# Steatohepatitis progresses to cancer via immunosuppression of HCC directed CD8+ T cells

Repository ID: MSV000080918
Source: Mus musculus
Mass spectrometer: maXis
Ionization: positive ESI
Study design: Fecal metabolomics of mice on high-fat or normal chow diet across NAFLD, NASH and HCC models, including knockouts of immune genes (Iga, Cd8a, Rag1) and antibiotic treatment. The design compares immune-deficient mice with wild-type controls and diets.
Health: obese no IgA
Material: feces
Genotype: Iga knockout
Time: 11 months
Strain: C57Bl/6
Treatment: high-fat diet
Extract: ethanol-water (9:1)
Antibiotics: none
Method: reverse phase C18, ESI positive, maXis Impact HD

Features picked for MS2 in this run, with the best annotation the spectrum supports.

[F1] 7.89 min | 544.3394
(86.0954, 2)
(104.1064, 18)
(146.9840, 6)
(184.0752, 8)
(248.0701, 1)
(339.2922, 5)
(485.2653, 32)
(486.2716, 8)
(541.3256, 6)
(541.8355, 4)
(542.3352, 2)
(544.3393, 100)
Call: Ion C26H52NNaO7P+, likely [M+Na]+ of C26H52NO7P; structure open. Class: Glycerophospholipids. Confidence 0.97.
Fragment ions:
  104.1064 = C5H14NO+
  146.9840 = C4H4O4P+
  184.0752 = C12H10NO+
  485.2653 = C23H43NaO7P+ (C3H9N lost)
  544.3393 = C26H52NNaO7P+ (precursor)

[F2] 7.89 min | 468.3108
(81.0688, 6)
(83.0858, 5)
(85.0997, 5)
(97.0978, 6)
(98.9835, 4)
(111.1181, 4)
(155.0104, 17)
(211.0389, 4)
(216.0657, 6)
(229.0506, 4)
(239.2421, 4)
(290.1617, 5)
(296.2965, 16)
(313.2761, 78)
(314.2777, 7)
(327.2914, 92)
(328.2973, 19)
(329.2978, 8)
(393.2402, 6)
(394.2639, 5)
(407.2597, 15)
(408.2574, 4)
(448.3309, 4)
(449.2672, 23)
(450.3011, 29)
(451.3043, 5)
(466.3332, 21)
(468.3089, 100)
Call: LPE 17:0, C22H46NO7P, [M+H]+; lysophosphatidylethanolamine by its class-specific fragments.
Fragment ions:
  83.0858 = C6H11+
  98.9835 = H4O4P+
  155.0104 = C3H8O5P+
  296.2965 = C19H38NO+ (C3H9O6P lost)
  313.2761 = C19H37O3+ (C3H10NO4P lost)
  327.2914 = C20H39O3+ (C2H8NO4P lost)
  393.2402 = C19H38O6P+ (C3H9NO lost)
  450.3011 = C22H45NO6P+ (H2O lost)
  468.3089 = C22H47NO7P+ (precursor)

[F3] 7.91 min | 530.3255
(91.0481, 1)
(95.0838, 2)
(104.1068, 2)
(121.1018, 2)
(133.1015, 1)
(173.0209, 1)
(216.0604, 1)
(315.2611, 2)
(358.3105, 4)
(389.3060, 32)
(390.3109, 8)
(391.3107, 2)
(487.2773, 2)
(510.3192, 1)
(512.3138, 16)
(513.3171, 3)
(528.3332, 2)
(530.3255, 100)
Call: Lipid: LPE 22:4 (C27H48NO7P, [M+H]+). The chain is known only by its carbons and double bonds.
Fragment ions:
  121.1018 = C9H13+
  133.1015 = C10H13+
  173.0209 = C3H10O6P+
  358.3105 = C24H40NO+ (C3H9O6P lost)
  389.3060 = C25H41O3+ (C2H8NO4P lost)
  512.3138 = C27H47NO6P+ (H2O lost)
  530.3255 = C27H49NO7P+ (precursor)

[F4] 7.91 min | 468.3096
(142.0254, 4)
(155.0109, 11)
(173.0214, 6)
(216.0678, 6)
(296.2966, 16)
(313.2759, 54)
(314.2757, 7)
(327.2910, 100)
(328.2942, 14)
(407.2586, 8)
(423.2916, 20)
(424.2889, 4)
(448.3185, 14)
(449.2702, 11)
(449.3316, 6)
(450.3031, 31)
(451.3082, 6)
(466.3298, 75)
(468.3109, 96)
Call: lysophosphatidylethanolamine; LPE 17:0; C22H46NO7P; [M+H]+.
Fragment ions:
  155.0109 = C3H8O5P+
  173.0214 = C3H10O6P+
  296.2966 = C19H38NO+ (C3H9O6P lost)
  313.2759 = C19H37O3+ (C3H10NO4P lost)
  327.2910 = C20H39O3+ (C2H8NO4P lost)
  407.2586 = C20H40O6P+ (C2H7NO lost)
  468.3109 = C22H47NO7P+ (precursor)

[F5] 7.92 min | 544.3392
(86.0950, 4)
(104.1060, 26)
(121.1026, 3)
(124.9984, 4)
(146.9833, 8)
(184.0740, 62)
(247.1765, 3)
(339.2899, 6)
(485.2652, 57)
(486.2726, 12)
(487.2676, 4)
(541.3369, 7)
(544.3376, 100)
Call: The ion is C26H52NNaO7P+. Confidence 1.00.
Fragment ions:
  146.9833 = C4H4O4P+
  339.2899 = C21H39O3+
  485.2652 = C23H43NaO7P+ (C3H9N lost)
  544.3376 = C26H52NNaO7P+ (precursor)
